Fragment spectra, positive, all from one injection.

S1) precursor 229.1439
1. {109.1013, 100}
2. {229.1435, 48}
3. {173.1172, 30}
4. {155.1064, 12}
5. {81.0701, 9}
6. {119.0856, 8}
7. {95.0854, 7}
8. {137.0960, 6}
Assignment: Ion C12H21O4+, likely [M+H]+ of C12H20O4; structure open. Retention 158 s.
Annotated peaks: 229.1435 = C12H21O4+ (precursor) | 173.1172 = C9H17O3+ (loss of C3H4O) | 155.1064 = C9H15O2+ (loss of C3H6O2) | 137.0960 = C9H13O+ (loss of C3H8O3) | 119.0856 = C9H11+ (loss of C3H10O4) | 109.1013 = C8H13+ (loss of C4H8O4) | 95.0854 = C7H11+ (loss of C5H10O4) | 81.0701 = C6H9+ (loss of C6H12O4)

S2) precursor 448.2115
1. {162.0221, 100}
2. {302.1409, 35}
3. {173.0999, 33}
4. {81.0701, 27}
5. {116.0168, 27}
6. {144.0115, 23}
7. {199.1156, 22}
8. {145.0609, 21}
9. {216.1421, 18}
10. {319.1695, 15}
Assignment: Ion C19H34N3O7S+, likely [M+H]+ of C19H33N3O7S; structure open. Retention 164 s.
Annotated peaks: 319.1695 = C14H27N2O4S+ (loss of C5H7NO3) | 302.1409 = C14H24NO4S+ (loss of C5H10N2O3) | 216.1421 = C11H22NOS+ | 199.1156 = C11H19OS+ | 173.0999 = C9H17OS+ | 162.0221 = C5H8NO3S+ | 145.0609 = C5H9N2O3+ | 144.0115 = C5H6NO2S+ | 116.0168 = C4H6NOS+ | 81.0701 = C6H9+
Chance of each structure for C19H33N3O7S [M+H]+: 0.43 CCCCCCC(CC=O)SCC(NC(=O)CCC(N)C(=O)O)C(=O)NCC(=O)O | 0.57 other

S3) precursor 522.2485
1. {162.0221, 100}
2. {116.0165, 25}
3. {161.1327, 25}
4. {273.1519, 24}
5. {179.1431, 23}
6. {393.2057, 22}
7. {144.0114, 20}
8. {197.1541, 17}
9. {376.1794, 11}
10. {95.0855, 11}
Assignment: Ion C22H40N3O9S+, likely [M+H]+ of C22H39N3O9S; structure open. Retention 167 s.
Annotated peaks: 393.2057 = C17H33N2O6S+ (loss of C5H7NO3) | 376.1794 = C17H30NO6S+ (loss of C5H10N2O3) | 273.1519 = C14H25O3S+ | 197.1541 = C12H21O2+ | 179.1431 = C12H19O+ | 162.0221 = C5H8NO3S+ | 161.1327 = C12H17+ | 144.0114 = C5H6NO2S+ | 116.0165 = C4H6NOS+ | 95.0855 = C7H11+
Chance of each structure for C22H39N3O9S [M+H]+: 0.17 NC(CCC(=O)NC(CSC(CCCCCCCCCO)CC(=O)O)C(=O)NCC(=O)O)C(=O)O (in silico) | 0.83 other

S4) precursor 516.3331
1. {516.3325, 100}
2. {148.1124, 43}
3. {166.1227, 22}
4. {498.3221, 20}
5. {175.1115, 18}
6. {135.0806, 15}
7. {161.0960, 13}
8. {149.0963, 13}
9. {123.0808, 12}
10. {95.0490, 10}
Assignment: Composition C30H46NO6+; not identified further. Retention 173 s.
Annotated peaks: 516.3325 = C30H46NO6+ (precursor) | 498.3221 = C30H44NO5+ (loss of H2O) | 175.1115 = C12H15O+ | 166.1227 = C10H16NO+ | 161.0960 = C11H13O+ | 149.0963 = C10H13O+ | 148.1124 = C10H14N+ | 135.0806 = C9H11O+ | 123.0808 = C8H11O+ | 95.0490 = C6H7O+

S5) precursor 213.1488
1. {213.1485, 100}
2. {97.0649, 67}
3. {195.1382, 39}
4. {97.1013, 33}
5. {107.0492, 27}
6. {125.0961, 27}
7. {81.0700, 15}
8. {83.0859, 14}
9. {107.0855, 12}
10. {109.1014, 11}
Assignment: Composition C12H21O3+; not identified further. Retention 174 s.
Annotated peaks: 213.1485 = C12H21O3+ (precursor) | 195.1382 = C12H19O2+ (loss of H2O) | 125.0961 = C8H13O+ (loss of C4H8O2) | 109.1014 = C8H13+ (loss of C4H8O3) | 107.0855 = C8H11+ (loss of C4H10O3) | 107.0492 = C7H7O+ (loss of C5H14O2) | 97.1013 = C7H13+ (loss of C5H8O3) | 97.0649 = C6H9O+ (loss of C6H12O2) | 83.0859 = C6H11+ (loss of C6H10O3) | 81.0700 = C6H9+ (loss of C6H12O3)

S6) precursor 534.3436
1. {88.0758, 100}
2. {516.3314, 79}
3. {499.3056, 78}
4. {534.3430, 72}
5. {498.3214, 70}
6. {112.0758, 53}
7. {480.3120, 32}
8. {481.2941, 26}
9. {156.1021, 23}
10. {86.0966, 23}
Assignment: Composition C30H48NO7+; not identified further. Retention 175 s.
Annotated peaks: 534.3430 = C30H48NO7+ (precursor) | 516.3314 = C30H46NO6+ (loss of H2O) | 499.3056 = C30H43O6+ (loss of H2O + NH3) | 498.3214 = C30H44NO5+ (loss of 2 H2O) | 481.2941 = C30H41O5+ (loss of 2 H2O + NH3) | 480.3120 = C30H42NO4+ (loss of 3 H2O) | 156.1021 = C8H14NO2+ | 112.0758 = C6H10NO+ | 88.0758 = C4H10NO+ | 86.0966 = C5H12N+

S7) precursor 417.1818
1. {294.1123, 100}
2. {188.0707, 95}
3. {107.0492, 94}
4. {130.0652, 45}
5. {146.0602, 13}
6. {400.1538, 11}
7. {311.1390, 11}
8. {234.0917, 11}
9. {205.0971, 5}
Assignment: Ion C25H25N2O4+, likely [M+H]+ of C25H24N2O4; structure open. Retention 175 s.
Annotated peaks: 400.1538 = C25H22NO4+ (loss of NH3) | 311.1390 = C18H19N2O3+ (loss of C7H6O) | 294.1123 = C18H16NO3+ (loss of C7H9NO) | 234.0917 = C16H12NO+ (loss of C9H13NO3) | 205.0971 = C11H13N2O2+ | 188.0707 = C11H10NO2+ | 146.0602 = C9H8NO+ | 130.0652 = C9H8N+ | 107.0492 = C7H7O+

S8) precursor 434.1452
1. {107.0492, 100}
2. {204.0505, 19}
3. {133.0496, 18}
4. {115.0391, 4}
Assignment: Ion formula probably C21H24NO9+. Retention 178 s.
Annotated peaks: 204.0505 = C7H10NO6+ | 133.0496 = C5H9O4+ | 115.0391 = C5H7O3+ | 107.0492 = C7H7O+

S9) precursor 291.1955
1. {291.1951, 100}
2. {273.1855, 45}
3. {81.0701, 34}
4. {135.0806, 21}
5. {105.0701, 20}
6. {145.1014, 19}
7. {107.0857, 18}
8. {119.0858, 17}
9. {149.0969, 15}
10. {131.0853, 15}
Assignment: Level 3: related to the [M+H]+ ion of 8-[3-oxo-2-[(E)-pent-2-enyl]cyclopenten-1-yl]octanoic acid, CCC=CCC1=C(CCCCCCCC(=O)O)CCC1=O, with -H2 (-2.0157 Da). Ion C18H27O3+, neutral C18H26O3. Likely change: two fewer hydrogens (one more ring or double bond). The scaffold is a hypothesis. Retention 180 s.
Annotated peaks: 291.1951 = C18H27O3+ (precursor) | 273.1855 = C18H25O2+ (loss of H2O) | 149.0969 = C10H13O+ (loss of C8H14O2) | 145.1014 = C11H13+ (loss of C7H14O3) | 135.0806 = C9H11O+ (loss of C9H16O2) | 131.0853 = C10H11+ (loss of C8H16O3) | 119.0858 = C9H11+ (loss of C9H16O3) | 107.0857 = C8H11+ (loss of C10H16O3) | 105.0701 = C8H9+ (loss of C10H18O3) | 81.0701 = C6H9+

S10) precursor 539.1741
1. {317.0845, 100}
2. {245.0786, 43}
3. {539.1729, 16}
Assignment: Ion C23H32NaO13+, likely [M+Na]+ of C23H32O13; structure open. Retention 181 s.
Annotated peaks: 539.1729 = C23H32NaO13+ (precursor) | 317.0845 = C11H18NaO9+ | 245.0786 = C12H14NaO4+

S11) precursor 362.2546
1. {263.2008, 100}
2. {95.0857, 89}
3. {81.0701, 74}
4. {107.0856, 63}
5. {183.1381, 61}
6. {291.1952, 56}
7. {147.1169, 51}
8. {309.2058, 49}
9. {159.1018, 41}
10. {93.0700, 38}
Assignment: Ion C18H36NO6+, likely [M+NH4]+ of C18H32O6; structure open. Retention 182 s.
Annotated peaks: 309.2058 = C18H29O4+ (loss of 2 H2O + NH3) | 291.1952 = C18H27O3+ (loss of H9NO3) | 263.2008 = C17H27O2+ (loss of CH9NO4) | 183.1381 = C11H19O2+ (loss of C7H17NO4) | 159.1018 = C8H15O3+ | 147.1169 = C11H15+ | 107.0856 = C8H11+ | 95.0857 = C7H11+ | 93.0700 = C7H9+ | 81.0701 = C6H9+

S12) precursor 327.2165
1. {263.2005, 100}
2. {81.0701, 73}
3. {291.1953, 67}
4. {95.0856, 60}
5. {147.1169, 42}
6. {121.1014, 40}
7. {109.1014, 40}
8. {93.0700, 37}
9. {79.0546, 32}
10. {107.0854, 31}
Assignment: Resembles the [M+H-H2O]+ spectrum of FA 18:2;O3 (m/z 311.2217); the precursor differs by +O. Ion formula C18H31O5+. Probably an extra oxygen (hydroxylated or oxidized form); the site is not known. The link is tentative. Retention 183 s.
Annotated peaks: 291.1953 = C18H27O3+ (loss of 2 H2O) | 147.1169 = C11H15+ (loss of C7H16O5) | 109.1014 = C8H13+ | 107.0854 = C8H11+ | 95.0856 = C7H11+ | 93.0700 = C7H9+ | 81.0701 = C6H9+ | 79.0546 = C6H7+

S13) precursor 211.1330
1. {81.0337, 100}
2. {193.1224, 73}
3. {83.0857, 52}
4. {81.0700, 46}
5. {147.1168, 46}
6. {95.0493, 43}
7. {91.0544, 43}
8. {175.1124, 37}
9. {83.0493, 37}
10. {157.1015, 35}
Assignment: Level 3: related to the [M+H-H2O]+ ion of Brassylic acid, O=C(O)CCCCCCCCCCCC(=O)O, with -CH4 (-16.0313 Da). Ion formula C12H19O3+. The link is tentative. Retention 183 s.
Annotated peaks: 193.1224 = C12H17O2+ (loss of H2O) | 175.1124 = C12H15O+ (loss of 2 H2O) | 157.1015 = C12H13+ (loss of 3 H2O) | 147.1168 = C11H15+ (loss of CH2O2 + H2O) | 95.0493 = C6H7O+ (loss of C6H12O2) | 91.0544 = C7H7+ (loss of C5H12O3) | 83.0857 = C6H11+ (loss of C6H8O3) | 83.0493 = C5H7O+ (loss of C7H12O2) | 81.0700 = C6H9+ (loss of C6H10O3) | 81.0337 = C5H5O+ (loss of C7H14O2)

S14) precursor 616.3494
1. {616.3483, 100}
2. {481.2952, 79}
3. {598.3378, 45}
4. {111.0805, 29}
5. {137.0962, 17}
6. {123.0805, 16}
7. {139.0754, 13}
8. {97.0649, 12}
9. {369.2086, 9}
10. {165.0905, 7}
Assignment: The ion is best explained as C34H50NO9+. Retention 187 s.
Annotated peaks: 616.3483 = C34H50NO9+ (precursor) | 598.3378 = C34H48NO8+ (loss of H2O) | 481.2952 = C30H41O5+ (loss of C4H9NO4) | 165.0905 = C10H13O2+ | 139.0754 = C8H11O2+ | 137.0962 = C9H13O+ | 123.0805 = C8H11O+ | 111.0805 = C7H11O+ | 97.0649 = C6H9O+

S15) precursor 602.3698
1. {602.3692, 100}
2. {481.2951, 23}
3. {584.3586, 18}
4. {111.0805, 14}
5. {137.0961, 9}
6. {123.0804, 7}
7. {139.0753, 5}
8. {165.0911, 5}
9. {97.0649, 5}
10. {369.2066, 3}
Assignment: Composition C34H52NO8+; not identified further. Retention 188 s.
Annotated peaks: 602.3692 = C34H52NO8+ (precursor) | 584.3586 = C34H50NO7+ (loss of H2O) | 481.2951 = C30H41O5+ (loss of C4H11NO3) | 369.2066 = C23H29O4+ | 165.0911 = C10H13O2+ | 139.0753 = C8H11O2+ | 137.0961 = C9H13O+ | 123.0804 = C8H11O+ | 111.0805 = C7H11O+ | 97.0649 = C6H9O+

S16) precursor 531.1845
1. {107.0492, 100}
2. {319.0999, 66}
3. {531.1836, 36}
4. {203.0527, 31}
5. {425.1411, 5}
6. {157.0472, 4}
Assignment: Ion C25H32NaO11+, likely [M+Na]+ of C25H32O11; structure open. Retention 190 s.
Annotated peaks: 531.1836 = C25H32NaO11+ (precursor) | 425.1411 = C18H26NaO10+ (loss of C7H6O) | 319.0999 = C11H20NaO9+ | 203.0527 = C6H12NaO6+ | 157.0472 = C5H10NaO4+ | 107.0492 = C7H7O+

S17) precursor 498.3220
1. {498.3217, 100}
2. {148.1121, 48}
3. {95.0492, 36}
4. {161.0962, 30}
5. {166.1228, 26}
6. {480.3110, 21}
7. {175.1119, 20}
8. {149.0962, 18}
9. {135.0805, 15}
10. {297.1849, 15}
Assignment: Ion formula probably C30H44NO5+. Another ion of the same compound would help confirm this. Retention 191 s.
Annotated peaks: 498.3217 = C30H44NO5+ (precursor) | 480.3110 = C30H42NO4+ (loss of H2O) | 297.1849 = C20H25O2+ | 175.1119 = C12H15O+ | 166.1228 = C10H16NO+ | 161.0962 = C11H13O+ | 149.0962 = C10H13O+ | 148.1121 = C10H14N+ | 135.0805 = C9H11O+ | 95.0492 = C6H7O+

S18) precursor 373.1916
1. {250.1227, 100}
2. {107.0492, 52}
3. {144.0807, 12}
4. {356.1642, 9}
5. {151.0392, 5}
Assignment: Ion C24H25N2O2+, likely [M+H]+ of C24H24N2O2; structure open. Class: Indoles and derivatives. Retention 194 s.
Annotated peaks: 356.1642 = C24H22NO2+ (loss of NH3) | 250.1227 = C17H16NO+ (loss of C7H9NO) | 144.0807 = C10H10N+ | 107.0492 = C7H7O+

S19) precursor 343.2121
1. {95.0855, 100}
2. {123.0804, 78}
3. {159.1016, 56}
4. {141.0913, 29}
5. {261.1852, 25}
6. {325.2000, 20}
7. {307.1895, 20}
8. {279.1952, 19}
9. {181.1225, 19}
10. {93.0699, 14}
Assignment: Composition C18H31O6+; not identified further. Retention 194 s.
Annotated peaks: 325.2000 = C18H29O5+ (loss of H2O) | 307.1895 = C18H27O4+ (loss of 2 H2O) | 279.1952 = C17H27O3+ (loss of CH2O2 + H2O) | 261.1852 = C17H25O2+ (loss of CH6O4) | 181.1225 = C11H17O2+ (loss of C7H14O4) | 159.1016 = C8H15O3+ (loss of C10H16O3) | 141.0913 = C8H13O2+ | 123.0804 = C8H11O+ | 95.0855 = C7H11+ | 93.0699 = C7H9+

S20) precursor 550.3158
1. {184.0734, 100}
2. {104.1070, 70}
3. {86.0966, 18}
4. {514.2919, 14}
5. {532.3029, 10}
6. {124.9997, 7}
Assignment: Composition C26H49NO9P+; not identified further. Retention 195 s.
Annotated peaks: 532.3029 = C26H47NO8P+ (loss of H2O) | 514.2919 = C26H45NO7P+ (loss of 2 H2O) | 184.0734 = C5H15NO4P+ | 124.9997 = C2H6O4P+ | 104.1070 = C5H14NO+ | 86.0966 = C5H12N+

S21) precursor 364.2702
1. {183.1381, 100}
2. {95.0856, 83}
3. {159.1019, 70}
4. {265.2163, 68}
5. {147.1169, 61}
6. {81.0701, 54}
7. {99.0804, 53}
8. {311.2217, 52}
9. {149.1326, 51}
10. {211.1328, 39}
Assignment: Ion C18H38NO6+, likely [M+NH4]+ of C18H34O6; structure open. Retention 196 s.
Annotated peaks: 311.2217 = C18H31O4+ (loss of 2 H2O + NH3) | 265.2163 = C17H29O2+ (loss of CH9NO4) | 183.1381 = C11H19O2+ (loss of C7H19NO4) | 159.1019 = C8H15O3+ | 149.1326 = C11H17+ | 147.1169 = C11H15+ | 99.0804 = C6H11O+ | 95.0856 = C7H11+ | 81.0701 = C6H9+

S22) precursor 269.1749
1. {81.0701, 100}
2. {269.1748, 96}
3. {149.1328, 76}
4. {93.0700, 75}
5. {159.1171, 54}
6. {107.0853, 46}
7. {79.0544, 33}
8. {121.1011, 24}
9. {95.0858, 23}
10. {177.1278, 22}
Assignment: Composition C15H25O4+; not identified further. Retention 197 s.
Annotated peaks: 269.1748 = C15H25O4+ (precursor) | 177.1278 = C12H17O+ (loss of C3H8O3) | 159.1171 = C12H15+ (loss of C3H10O4) | 149.1328 = C11H17+ (loss of C4H8O4) | 107.0853 = C8H11+ (loss of C7H14O4) | 95.0858 = C7H11+ (loss of C8H14O4) | 93.0700 = C7H9+ (loss of C8H16O4) | 81.0701 = C6H9+ (loss of C9H16O4) | 79.0544 = C6H7+ (loss of C9H18O4)

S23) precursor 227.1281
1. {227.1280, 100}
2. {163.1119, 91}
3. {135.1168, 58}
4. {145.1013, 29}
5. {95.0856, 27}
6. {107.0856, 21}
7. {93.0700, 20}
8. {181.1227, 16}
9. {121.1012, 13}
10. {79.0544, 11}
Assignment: Composition C12H19O4+; not identified further. Retention 201 s.
Annotated peaks: 227.1280 = C12H19O4+ (precursor) | 181.1227 = C11H17O2+ (loss of CH2O2) | 163.1119 = C11H15O+ (loss of CH2O2 + H2O) | 145.1013 = C11H13+ (loss of CH6O4) | 135.1168 = C10H15+ (loss of C2H4O4) | 107.0856 = C8H11+ (loss of C4H8O4) | 95.0856 = C7H11+ (loss of C5H8O4) | 93.0700 = C7H9+ (loss of C5H10O4) | 79.0544 = C6H7+ (loss of C6H12O4)

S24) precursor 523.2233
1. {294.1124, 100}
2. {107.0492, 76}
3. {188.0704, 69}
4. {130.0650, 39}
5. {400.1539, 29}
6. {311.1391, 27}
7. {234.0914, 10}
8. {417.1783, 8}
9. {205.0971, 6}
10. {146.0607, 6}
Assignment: Ion C32H31N2O5+, likely [M+H]+ of C32H30N2O5; structure open. Retention 202 s.
Annotated peaks: 400.1539 = C25H22NO4+ (loss of C7H9NO) | 311.1391 = C18H19N2O3+ | 294.1124 = C18H16NO3+ | 234.0914 = C16H12NO+ | 205.0971 = C11H13N2O2+ | 188.0704 = C11H10NO2+ | 146.0607 = C9H8NO+ | 130.0650 = C9H8N+ | 107.0492 = C7H7O+

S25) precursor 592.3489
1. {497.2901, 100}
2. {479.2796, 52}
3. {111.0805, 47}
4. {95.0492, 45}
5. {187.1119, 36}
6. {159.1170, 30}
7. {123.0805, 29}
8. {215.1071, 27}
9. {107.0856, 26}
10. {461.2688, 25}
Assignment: Ion C32H50NO9+, likely [M+NH4]+ of C32H46O9; structure open. Retention 203 s.
Annotated peaks: 497.2901 = C30H41O6+ (loss of C2H9NO3) | 479.2796 = C30H39O5+ (loss of C2H11NO4) | 461.2688 = C30H37O4+ (loss of C2H13NO5) | 215.1071 = C14H15O2+ | 187.1119 = C13H15O+ | 159.1170 = C12H15+ | 123.0805 = C8H11O+ | 111.0805 = C7H11O+ | 107.0856 = C8H11+ | 95.0492 = C6H7O+
Chance of each structure for C32H46O9 [M+NH4]+: 0.43 Cucurbitacin A, CC(=O)OC(C)(C)C=CC(=O)C(C)(O)C1C(O)CC2(C)C3CC=C4C(CC(O)C(=O)C4(C)C)C3(CO)C(=O)CC12C | 0.19 CC(=O)OC(C)(C)C=CC(=O)C(C)(O)C1C(O)CC2(C)C3C(O)C=C4C(CC(=O)C(O)C4(C)C)C3(C)C(=O)CC12C | 0.05 CC(=O)OC(C)(C)C(O)CC(=O)C(C)(O)C1C(O)CC2(C)C3CC=C4C(C=C(O)C(=O)C4(C)C)C3(C)C(=O)CC12C | 0.33 other

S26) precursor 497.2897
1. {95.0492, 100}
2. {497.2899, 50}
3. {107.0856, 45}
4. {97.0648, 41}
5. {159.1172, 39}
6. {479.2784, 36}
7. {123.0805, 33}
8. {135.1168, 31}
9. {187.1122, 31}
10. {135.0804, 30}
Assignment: Level 3: related to the [M+H-2H2O]+ ion of Cucurbitacin D, CC(C)(O)C=CC(=O)C(C)(O)C1C(O)CC2(C)C3CC=C4C(CC(O)C(=O)C4(C)C)C3(C)C(=O)CC12C, with +O (+15.9949 Da). Ion formula C30H41O6+. The link is tentative. Possibly an in-source product of S25. Retention 203 s.
Annotated peaks: 497.2899 = C30H41O6+ (precursor) | 479.2784 = C30H39O5+ (loss of H2O) | 187.1122 = C13H15O+ | 159.1172 = C12H15+ | 135.1168 = C10H15+ | 135.0804 = C9H11O+ | 123.0805 = C8H11O+ | 107.0856 = C8H11+ | 97.0648 = C6H9O+ | 95.0492 = C6H7O+

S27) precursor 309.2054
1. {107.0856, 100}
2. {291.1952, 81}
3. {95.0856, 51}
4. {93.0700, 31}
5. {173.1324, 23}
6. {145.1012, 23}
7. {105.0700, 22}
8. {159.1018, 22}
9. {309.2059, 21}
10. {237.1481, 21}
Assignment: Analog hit: FA 18:2;O3 | [M+H-2H2O]+ | delta +15.9949 | +O. That gives C18H29O4+. Most simply an extra oxygen (hydroxylated or oxidized form), position undetermined. Treat the relationship as a lead only. Retention 205 s.
Annotated peaks: 309.2059 = C18H29O4+ (precursor) | 291.1952 = C18H27O3+ (loss of H2O) | 173.1324 = C13H17+ (loss of C5H12O4) | 145.1012 = C11H13+ (loss of C7H16O4) | 107.0856 = C8H11+ | 105.0700 = C8H9+ | 95.0856 = C7H11+ | 93.0700 = C7H9+

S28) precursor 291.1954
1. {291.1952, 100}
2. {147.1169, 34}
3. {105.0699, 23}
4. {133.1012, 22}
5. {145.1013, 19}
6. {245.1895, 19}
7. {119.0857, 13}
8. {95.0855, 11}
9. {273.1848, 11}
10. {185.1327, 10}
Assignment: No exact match. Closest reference: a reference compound, C=C1CCC2C(C)(C(=O)O)CCCC2(C)C1CCC(=CCO)CO ([M+H-H2O]+ 319.2268), shifted by -28.0313 (-C2H4). Ion formula C18H27O3+. Treat the relationship as a lead only. Possibly an in-source product of S27. Retention 206 s.
Annotated peaks: 291.1952 = C18H27O3+ (precursor) | 273.1848 = C18H25O2+ (loss of H2O) | 245.1895 = C17H25O+ (loss of CH2O2) | 185.1327 = C14H17+ (loss of C4H10O3) | 147.1169 = C11H15+ (loss of C7H12O3) | 145.1013 = C11H13+ (loss of C7H14O3) | 133.1012 = C10H13+ (loss of C8H14O3) | 119.0857 = C9H11+ (loss of C9H16O3) | 105.0699 = C8H9+ (loss of C10H18O3) | 95.0855 = C7H11+ (loss of C11H16O3)

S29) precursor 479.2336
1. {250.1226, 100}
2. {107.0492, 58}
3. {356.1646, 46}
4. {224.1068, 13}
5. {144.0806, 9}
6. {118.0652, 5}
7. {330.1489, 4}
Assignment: Ion C31H31N2O3+, likely [M+H]+ of C31H30N2O3; structure open. Class: Indoles and derivatives. Retention 210 s.
Annotated peaks: 356.1646 = C24H22NO2+ (loss of C7H9NO) | 330.1489 = C22H20NO2+ (loss of C9H11NO) | 250.1226 = C17H16NO+ | 224.1068 = C15H14NO+ | 144.0806 = C10H10N+ | 118.0652 = C8H8N+ | 107.0492 = C7H7O+

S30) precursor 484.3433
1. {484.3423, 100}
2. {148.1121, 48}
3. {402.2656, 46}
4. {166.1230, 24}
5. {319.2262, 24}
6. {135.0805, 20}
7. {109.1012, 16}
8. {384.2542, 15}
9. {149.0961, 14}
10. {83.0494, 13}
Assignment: Ion formula probably C30H46NO4+. Retention 210 s.
Annotated peaks: 484.3423 = C30H46NO4+ (precursor) | 402.2656 = C24H36NO4+ (loss of C6H10) | 384.2542 = C24H34NO3+ (loss of C6H12O) | 319.2262 = C20H31O3+ (loss of C10H15NO) | 166.1230 = C10H16NO+ | 149.0961 = C10H13O+ | 148.1121 = C10H14N+ | 135.0805 = C9H11O+ | 109.1012 = C8H13+ | 83.0494 = C5H7O+

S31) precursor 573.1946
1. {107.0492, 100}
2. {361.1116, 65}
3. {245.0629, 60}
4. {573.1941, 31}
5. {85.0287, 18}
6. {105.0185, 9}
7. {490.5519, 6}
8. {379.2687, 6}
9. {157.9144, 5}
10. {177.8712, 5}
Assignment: Ion C27H34NaO12+, likely [M+Na]+ of C27H34O12; structure open. Retention 212 s.
Annotated peaks: 573.1941 = C27H34NaO12+ (precursor) | 245.0629 = C8H14NaO7+ | 107.0492 = C7H7O+ | 105.0185 = C3H5O4+ | 85.0287 = C4H5O2+

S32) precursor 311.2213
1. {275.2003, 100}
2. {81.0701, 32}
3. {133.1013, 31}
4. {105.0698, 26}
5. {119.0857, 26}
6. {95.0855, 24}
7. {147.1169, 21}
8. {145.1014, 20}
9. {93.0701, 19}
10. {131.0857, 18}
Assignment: Composition C18H31O4+; not identified further. Retention 212 s.
Annotated peaks: 275.2003 = C18H27O2+ (loss of 2 H2O) | 147.1169 = C11H15+ (loss of C7H16O4) | 145.1014 = C11H13+ (loss of C7H18O4) | 133.1013 = C10H13+ (loss of C8H18O4) | 131.0857 = C10H11+ (loss of C8H20O4) | 119.0857 = C9H11+ (loss of C9H20O4) | 105.0698 = C8H9+ | 95.0855 = C7H11+ | 93.0701 = C7H9+ | 81.0701 = C6H9+

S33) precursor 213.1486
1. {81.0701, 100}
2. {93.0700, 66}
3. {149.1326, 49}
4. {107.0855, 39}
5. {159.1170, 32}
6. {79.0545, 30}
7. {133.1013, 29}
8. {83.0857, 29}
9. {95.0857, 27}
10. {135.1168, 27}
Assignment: Composition C12H21O3+; not identified further. Retention 212 s.
Annotated peaks: 159.1170 = C12H15+ (loss of 3 H2O) | 149.1326 = C11H17+ (loss of CH2O2 + H2O) | 135.1168 = C10H15+ (loss of C2H6O3) | 133.1013 = C10H13+ (loss of C2H8O3) | 107.0855 = C8H11+ (loss of C4H10O3) | 95.0857 = C7H11+ (loss of C5H10O3) | 93.0700 = C7H9+ (loss of C5H12O3) | 83.0857 = C6H11+ (loss of C6H10O3) | 81.0701 = C6H9+ (loss of C6H12O3) | 79.0545 = C6H7+ (loss of C6H14O3)

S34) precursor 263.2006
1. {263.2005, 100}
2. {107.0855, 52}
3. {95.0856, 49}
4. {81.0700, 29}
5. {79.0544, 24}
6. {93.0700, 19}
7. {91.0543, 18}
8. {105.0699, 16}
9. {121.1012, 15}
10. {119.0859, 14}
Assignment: Composition C17H27O2+; not identified further. Retention 212 s.
Annotated peaks: 263.2005 = C17H27O2+ (precursor) | 119.0859 = C9H11+ (loss of C8H16O2) | 107.0855 = C8H11+ (loss of C9H16O2) | 105.0699 = C8H9+ (loss of C9H18O2) | 95.0856 = C7H11+ (loss of C10H16O2) | 93.0700 = C7H9+ (loss of C10H18O2) | 91.0543 = C7H7+ (loss of C10H20O2) | 81.0700 = C6H9+ (loss of C11H18O2) | 79.0544 = C6H7+ (loss of C11H20O2)

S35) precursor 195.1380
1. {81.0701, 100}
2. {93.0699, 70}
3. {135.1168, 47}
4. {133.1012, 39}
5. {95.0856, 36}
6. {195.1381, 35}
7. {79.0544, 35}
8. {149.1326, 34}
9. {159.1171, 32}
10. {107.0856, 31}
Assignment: Composition C12H19O2+; not identified further. Retention 213 s.
Annotated peaks: 195.1381 = C12H19O2+ (precursor) | 159.1171 = C12H15+ (loss of 2 H2O) | 149.1326 = C11H17+ (loss of CH2O2) | 135.1168 = C10H15+ (loss of C2H4O2) | 133.1012 = C10H13+ (loss of C2H6O2) | 107.0856 = C8H11+ (loss of C4H8O2) | 95.0856 = C7H11+ (loss of C5H8O2) | 93.0699 = C7H9+ (loss of C5H10O2) | 81.0701 = C6H9+ (loss of C6H10O2) | 79.0544 = C6H7+ (loss of C6H12O2)

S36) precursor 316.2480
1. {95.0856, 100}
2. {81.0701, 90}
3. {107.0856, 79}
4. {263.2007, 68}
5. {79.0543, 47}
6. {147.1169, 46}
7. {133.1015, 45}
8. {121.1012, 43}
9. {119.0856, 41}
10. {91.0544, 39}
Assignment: Ion C17H34NO4+, likely [M+NH4]+ of C17H30O4; structure open. Retention 213 s.
Annotated peaks: 263.2007 = C17H27O2+ (loss of 2 H2O + NH3) | 147.1169 = C11H15+ (loss of C6H19NO4) | 133.1015 = C10H13+ (loss of C7H21NO4) | 119.0856 = C9H11+ (loss of C8H23NO4) | 107.0856 = C8H11+ | 95.0856 = C7H11+ | 91.0544 = C7H7+ | 81.0701 = C6H9+ | 79.0543 = C6H7+

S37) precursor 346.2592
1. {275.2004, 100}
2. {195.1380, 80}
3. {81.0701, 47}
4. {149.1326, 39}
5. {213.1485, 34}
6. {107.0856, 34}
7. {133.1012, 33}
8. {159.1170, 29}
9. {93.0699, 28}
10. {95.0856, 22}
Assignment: Ion C18H36NO5+, likely [M+NH4]+ of C18H32O5; structure open. Class: Fatty Acyls. Retention 214 s.
Annotated peaks: 275.2004 = C18H27O2+ (loss of H9NO3) | 213.1485 = C12H21O3+ (loss of C6H15NO2) | 159.1170 = C12H15+ (loss of C6H21NO5) | 149.1326 = C11H17+ (loss of C7H19NO5) | 133.1012 = C10H13+ | 107.0856 = C8H11+ | 95.0856 = C7H11+ | 93.0699 = C7H9+ | 81.0701 = C6H9+

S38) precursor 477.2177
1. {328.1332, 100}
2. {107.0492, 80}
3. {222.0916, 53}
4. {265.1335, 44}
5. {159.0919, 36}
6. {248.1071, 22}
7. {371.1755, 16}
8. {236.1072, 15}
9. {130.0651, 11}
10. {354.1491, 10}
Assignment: Ion C31H29N2O3+, likely [M+H]+ of C31H28N2O3; structure open. Retention 214 s.
Annotated peaks: 371.1755 = C24H23N2O2+ (loss of C7H6O) | 354.1491 = C24H20NO2+ (loss of C7H9NO) | 328.1332 = C22H18NO2+ (loss of C9H11NO) | 265.1335 = C17H17N2O+ | 248.1071 = C17H14NO+ | 236.1072 = C16H14NO+ | 222.0916 = C15H12NO+ | 159.0919 = C10H11N2+ | 130.0651 = C9H8N+ | 107.0492 = C7H7O+

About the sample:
Species: Cucumis melo
Acquired on: Q Exactive
Sample metadata: time: 5 days; material: root, middle section
Study: bacterized roots
Keywords: Bacterized melon roots
MassIVE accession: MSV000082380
